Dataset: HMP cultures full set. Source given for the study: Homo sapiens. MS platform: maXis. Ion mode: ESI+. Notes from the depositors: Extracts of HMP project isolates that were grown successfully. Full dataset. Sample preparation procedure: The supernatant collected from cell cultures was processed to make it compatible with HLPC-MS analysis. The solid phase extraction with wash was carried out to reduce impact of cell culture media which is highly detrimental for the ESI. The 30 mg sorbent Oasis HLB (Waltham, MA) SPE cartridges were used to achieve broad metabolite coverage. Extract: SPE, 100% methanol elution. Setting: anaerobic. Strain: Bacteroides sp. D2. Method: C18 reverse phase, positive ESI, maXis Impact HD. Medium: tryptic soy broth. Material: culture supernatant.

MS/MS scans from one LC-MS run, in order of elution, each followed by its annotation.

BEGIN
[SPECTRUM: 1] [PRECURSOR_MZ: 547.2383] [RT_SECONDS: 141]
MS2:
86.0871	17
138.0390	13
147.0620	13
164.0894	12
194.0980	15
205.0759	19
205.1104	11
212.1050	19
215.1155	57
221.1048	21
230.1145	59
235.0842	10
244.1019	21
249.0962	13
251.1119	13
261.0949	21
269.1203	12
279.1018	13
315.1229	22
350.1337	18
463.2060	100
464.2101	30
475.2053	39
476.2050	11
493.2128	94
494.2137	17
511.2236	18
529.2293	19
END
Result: Unassigned.

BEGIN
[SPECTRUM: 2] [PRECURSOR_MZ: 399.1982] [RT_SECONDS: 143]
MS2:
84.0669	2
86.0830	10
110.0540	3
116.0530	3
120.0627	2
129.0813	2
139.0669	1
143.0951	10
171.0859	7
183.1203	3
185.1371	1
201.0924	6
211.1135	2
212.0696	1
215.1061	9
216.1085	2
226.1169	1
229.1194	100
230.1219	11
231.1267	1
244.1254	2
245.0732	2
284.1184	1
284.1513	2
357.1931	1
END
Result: Unknown.

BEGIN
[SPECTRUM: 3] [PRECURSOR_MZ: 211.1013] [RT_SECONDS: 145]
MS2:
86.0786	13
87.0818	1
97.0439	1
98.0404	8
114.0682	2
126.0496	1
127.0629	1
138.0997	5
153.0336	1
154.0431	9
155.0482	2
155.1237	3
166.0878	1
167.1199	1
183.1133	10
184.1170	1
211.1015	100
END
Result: Unknown.

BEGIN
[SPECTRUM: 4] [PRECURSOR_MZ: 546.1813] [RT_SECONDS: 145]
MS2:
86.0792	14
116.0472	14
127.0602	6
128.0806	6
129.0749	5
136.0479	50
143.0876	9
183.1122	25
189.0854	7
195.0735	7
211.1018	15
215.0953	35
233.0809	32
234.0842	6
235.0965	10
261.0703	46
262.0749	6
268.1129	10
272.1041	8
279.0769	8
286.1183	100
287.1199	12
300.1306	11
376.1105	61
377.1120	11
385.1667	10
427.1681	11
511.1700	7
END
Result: No annotation.

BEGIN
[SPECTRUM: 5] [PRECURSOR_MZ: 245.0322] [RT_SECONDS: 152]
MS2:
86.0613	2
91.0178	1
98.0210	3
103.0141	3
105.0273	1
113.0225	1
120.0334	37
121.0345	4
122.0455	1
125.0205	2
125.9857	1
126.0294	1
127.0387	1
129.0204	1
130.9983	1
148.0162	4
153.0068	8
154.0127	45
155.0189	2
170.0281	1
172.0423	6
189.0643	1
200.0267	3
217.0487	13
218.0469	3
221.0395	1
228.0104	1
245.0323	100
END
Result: Unknown.

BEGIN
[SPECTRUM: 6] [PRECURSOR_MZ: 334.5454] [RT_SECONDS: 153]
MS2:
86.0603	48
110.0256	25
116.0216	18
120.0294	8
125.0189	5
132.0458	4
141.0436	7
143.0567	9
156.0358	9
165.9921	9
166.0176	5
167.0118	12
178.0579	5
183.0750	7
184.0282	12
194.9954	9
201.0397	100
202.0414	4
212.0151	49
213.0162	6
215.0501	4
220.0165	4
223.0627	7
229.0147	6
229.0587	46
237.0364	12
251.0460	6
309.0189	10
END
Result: Unassigned.

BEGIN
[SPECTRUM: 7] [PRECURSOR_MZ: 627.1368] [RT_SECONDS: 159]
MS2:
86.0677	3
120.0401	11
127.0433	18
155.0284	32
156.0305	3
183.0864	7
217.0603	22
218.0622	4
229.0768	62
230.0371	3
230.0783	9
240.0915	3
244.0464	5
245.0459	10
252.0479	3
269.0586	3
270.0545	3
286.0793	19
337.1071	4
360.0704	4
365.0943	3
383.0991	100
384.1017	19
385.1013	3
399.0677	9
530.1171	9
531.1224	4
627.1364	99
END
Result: No confident match or formula.

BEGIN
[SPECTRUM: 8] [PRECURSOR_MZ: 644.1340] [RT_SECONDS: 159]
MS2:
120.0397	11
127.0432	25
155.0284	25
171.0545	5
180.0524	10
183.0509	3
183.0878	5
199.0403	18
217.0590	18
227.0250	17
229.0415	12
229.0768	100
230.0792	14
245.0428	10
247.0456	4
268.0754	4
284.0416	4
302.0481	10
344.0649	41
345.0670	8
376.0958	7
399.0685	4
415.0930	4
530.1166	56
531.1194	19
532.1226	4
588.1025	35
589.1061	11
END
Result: Unknown.

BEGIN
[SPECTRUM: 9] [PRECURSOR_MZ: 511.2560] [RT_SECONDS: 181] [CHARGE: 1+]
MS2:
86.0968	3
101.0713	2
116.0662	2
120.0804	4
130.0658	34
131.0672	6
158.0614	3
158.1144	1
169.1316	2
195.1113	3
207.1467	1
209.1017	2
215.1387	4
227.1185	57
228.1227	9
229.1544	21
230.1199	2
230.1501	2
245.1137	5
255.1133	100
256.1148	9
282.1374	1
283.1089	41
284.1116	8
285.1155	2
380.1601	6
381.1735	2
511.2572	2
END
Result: Ion C27H35N4O6+, likely [M+H]+ of C27H34N4O6; structure open. (p = 0.94).
Peaks:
  130.0658 C9H8N+
  227.1185 C14H15N2O+
  229.1544 C11H21N2O3+
  245.1137 C10H17N2O5+
  255.1133 C15H15N2O2+
  283.1089 C16H15N2O3+
  380.1601 C21H22N3O4+
  511.2572 C27H35N4O6+ precursor

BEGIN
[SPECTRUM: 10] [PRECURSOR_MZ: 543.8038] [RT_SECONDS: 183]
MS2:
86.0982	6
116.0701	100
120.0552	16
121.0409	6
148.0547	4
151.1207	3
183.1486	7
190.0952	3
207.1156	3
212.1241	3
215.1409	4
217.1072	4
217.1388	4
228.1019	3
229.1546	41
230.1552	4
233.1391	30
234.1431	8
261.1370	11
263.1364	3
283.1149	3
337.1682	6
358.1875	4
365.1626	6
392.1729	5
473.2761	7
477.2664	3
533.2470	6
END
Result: No confident match or formula.

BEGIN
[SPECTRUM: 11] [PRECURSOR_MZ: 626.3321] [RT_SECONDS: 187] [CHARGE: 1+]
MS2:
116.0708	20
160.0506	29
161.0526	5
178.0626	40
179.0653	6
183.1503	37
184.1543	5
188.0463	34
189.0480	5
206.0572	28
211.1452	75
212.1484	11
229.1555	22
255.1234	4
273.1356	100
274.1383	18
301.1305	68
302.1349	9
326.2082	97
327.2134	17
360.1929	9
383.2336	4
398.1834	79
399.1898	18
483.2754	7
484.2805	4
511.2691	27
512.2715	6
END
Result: Ion C31H44N7O7+, likely [M+H]+ of C31H43N7O7; structure open. Likely class: Carboxylic acids and derivatives. (p = 0.96).
Peaks:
  116.0708 C5H10NO2+
  160.0506 C8H6N3O+
  178.0626 C10H10O3+•
  229.1555 C11H21N2O3+
  398.1834 C20H24N5O4+
  399.1898 C22H27N2O5+

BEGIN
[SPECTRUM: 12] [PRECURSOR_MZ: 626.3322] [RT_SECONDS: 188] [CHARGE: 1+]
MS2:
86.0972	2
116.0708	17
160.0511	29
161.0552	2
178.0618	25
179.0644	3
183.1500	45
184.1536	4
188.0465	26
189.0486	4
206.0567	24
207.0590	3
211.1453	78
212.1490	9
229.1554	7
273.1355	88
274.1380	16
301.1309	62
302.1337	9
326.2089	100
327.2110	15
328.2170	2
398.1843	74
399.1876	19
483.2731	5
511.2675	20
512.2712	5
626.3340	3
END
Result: Ion C31H44N7O7+, likely [M+H]+ of C31H43N7O7; structure open. Likely class: Carboxylic acids and derivatives. (p = 0.96).
Peaks:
  116.0708 C5H10NO2+
  183.1500 C10H19N2O+
  188.0465 C11H8O3+•
  229.1554 C11H21N2O3+
  626.3340 C31H44N7O7+ precursor

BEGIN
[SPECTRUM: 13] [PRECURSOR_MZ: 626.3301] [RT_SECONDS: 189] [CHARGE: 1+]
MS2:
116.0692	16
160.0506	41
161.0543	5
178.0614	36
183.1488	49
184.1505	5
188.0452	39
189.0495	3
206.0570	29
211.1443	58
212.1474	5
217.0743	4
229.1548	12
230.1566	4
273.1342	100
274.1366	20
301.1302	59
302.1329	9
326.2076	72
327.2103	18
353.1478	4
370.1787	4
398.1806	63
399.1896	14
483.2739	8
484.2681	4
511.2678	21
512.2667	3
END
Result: Ion C31H44N7O7+, likely [M+H]+ of C31H43N7O7; structure open. Likely class: Carboxylic acids and derivatives. (p = 0.96).
Peaks:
  160.0506 C8H6N3O+
  178.0614 C8H8N3O2+
  183.1488 C10H19N2O+
  188.0452 C9H6N3O2+
  211.1443 C11H19N2O2+
  217.0743 C15H9N2+
  229.1548 C11H21N2O3+
  370.1787 C25H24NO2+
  398.1806 C20H24N5O4+
  399.1896 C22H27N2O5+

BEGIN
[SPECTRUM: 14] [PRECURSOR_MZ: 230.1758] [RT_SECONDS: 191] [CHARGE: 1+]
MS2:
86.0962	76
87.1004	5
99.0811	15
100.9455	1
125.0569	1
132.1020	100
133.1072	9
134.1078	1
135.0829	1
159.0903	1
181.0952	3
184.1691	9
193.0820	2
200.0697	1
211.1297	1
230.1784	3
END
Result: Ion C12H24NO3+, likely [M+H]+ of C12H23NO3; structure open. Likely class: Carboxylic acids and derivatives. (p = 1.00).
Peaks:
  86.0962 C5H12N+
  99.0811 C6H11O+
  132.1020 C6H14NO2+ (loss of C6H10O)
  184.1691 C11H22NO+ (loss of CH2O2)

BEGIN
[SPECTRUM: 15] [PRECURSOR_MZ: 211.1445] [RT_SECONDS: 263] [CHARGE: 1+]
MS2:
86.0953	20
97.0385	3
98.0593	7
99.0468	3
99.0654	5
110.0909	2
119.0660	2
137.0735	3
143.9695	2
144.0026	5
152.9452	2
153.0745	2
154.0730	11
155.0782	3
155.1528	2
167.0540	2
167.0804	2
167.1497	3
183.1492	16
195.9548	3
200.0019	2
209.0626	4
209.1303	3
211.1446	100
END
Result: Composition C11H19N2O2+; not identified further. Likely class: Carboxylic acids and derivatives. (p = 0.95).
Ranked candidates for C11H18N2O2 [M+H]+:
  Cyclo(proline-leucine), CC(C)CC1NC(=O)C2CCCN2C1=O (0.22)
  not listed (0.78)
Peaks:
  86.0953 C5H12N+
  97.0385 C4H5N2O+
  98.0593 C5H8NO+
  154.0730 C7H10N2O2+•
  155.1528 C9H19N2+ (loss of C2O2)
  167.0804 C8H11N2O2+ (loss of C3H8)
  183.1492 C10H19N2O+ (loss of CO)
  211.1446 C11H19N2O2+ precursor

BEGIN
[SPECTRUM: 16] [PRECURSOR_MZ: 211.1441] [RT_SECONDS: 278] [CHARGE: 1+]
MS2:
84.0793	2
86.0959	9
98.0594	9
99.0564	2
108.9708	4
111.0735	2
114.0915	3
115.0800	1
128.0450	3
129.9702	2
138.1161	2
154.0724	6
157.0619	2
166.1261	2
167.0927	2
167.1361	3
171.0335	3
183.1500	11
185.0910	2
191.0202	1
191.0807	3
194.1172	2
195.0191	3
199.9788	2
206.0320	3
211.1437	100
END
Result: Composition C11H19N2O2+; not identified further. Likely class: Carboxylic acids and derivatives. (p = 1.00).
Ranked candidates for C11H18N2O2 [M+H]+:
  Cyclo(proline-leucine), CC(C)CC1NC(=O)C2CCCN2C1=O (0.34)
  CCCCC1NC(=O)C2CCCN2C1=O (0.08)
  not listed (0.58)
Peaks:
  84.0793 C5H10N+
  86.0959 C5H12N+
  98.0594 C5H8NO+
  114.0915 C6H12NO+ (loss of C5H7NO)
  154.0724 C7H10N2O2+•
  167.0927 C9H13NO2+•
  183.1500 C10H19N2O+ (loss of CO)
  194.1172 C11H16NO2+ (loss of NH3)
  211.1437 C11H19N2O2+ precursor

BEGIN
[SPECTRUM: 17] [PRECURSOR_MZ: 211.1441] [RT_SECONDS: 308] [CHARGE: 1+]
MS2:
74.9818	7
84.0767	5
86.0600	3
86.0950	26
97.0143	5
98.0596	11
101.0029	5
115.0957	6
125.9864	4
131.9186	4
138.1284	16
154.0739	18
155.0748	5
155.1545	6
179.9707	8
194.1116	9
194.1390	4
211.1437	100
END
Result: Composition C11H19N2O2+; not identified further. (p = 0.94).
Ranked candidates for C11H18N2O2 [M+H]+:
  Cyclo(proline-leucine), CC(C)CC1NC(=O)C2CCCN2C1=O (0.13)
  CCCCC1NC(=O)C2CCCN2C1=O (0.05)
  not listed (0.82)
Peaks:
  86.0600 C4H8NO+
  86.0950 C5H12N+
  97.0143 C4H3NO2+•
  98.0596 C5H8NO+
  138.1284 C9H16N+ (loss of C2H3NO2)
  154.0739 C7H10N2O2+•
  155.1545 C9H19N2+ (loss of C2O2)
  211.1437 C11H19N2O2+ precursor

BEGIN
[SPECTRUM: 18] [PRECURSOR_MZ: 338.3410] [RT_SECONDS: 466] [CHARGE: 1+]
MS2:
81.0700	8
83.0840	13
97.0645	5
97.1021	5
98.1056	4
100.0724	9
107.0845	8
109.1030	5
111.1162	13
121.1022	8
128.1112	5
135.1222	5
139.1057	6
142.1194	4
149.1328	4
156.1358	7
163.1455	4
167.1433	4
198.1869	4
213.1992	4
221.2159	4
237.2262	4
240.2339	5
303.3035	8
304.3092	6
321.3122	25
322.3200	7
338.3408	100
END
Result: Composition C22H44NO+; not identified further. Likely class: Fatty Acyls. (p = 1.00).
Peaks:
  81.0700 C6H9+
  83.0840 C6H11+
  97.0645 C6H9O+
  97.1021 C7H13+
  107.0845 C8H11+
  111.1162 C8H15+
  149.1328 C11H17+
  167.1433 C11H19O+
  303.3035 C22H39+ (loss of H2O + NH3)
  321.3122 C22H41O+ (loss of NH3)
  338.3408 C22H44NO+ precursor

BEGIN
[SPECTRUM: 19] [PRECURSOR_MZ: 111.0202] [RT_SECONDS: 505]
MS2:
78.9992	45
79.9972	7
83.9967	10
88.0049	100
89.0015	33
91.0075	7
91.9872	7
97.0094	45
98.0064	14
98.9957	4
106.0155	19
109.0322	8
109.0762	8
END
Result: No annotation.

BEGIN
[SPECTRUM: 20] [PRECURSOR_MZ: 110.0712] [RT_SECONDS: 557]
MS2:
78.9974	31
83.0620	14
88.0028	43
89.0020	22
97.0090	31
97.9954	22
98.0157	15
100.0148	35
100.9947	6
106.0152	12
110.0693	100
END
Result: Not annotated.

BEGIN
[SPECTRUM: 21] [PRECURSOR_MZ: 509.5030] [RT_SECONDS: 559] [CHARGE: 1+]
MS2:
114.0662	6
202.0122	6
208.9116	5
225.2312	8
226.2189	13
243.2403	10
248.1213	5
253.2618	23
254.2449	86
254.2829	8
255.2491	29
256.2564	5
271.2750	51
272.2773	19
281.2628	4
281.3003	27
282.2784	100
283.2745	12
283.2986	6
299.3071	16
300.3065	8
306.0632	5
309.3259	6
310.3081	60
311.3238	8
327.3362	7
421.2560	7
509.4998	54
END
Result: Ion C32H65N2O2+, likely [M+H]+ of C32H64N2O2; structure open. (p = 0.91).
Ranked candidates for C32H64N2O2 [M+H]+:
  N-[2-(tetradecanoylamino)ethyl]hexadecanamide, CCCCCCCCCCCCCCCC(=O)NCCNC(=O)CCCCCCCCCCCCC (0.50)
  not listed (0.50)
Peaks:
  225.2312 C14H29N2+
  253.2618 C16H33N2+
  254.2829 C17H36N+
  271.2750 C16H35N2O+
  282.2784 C18H36NO+
  283.2745 C17H35N2O+
  283.2986 C19H39O+
  299.3071 C18H39N2O+
  309.3259 C20H41N2+
  310.3081 C20H40NO+
  327.3362 C20H43N2O+
  509.4998 C32H65N2O2+ precursor
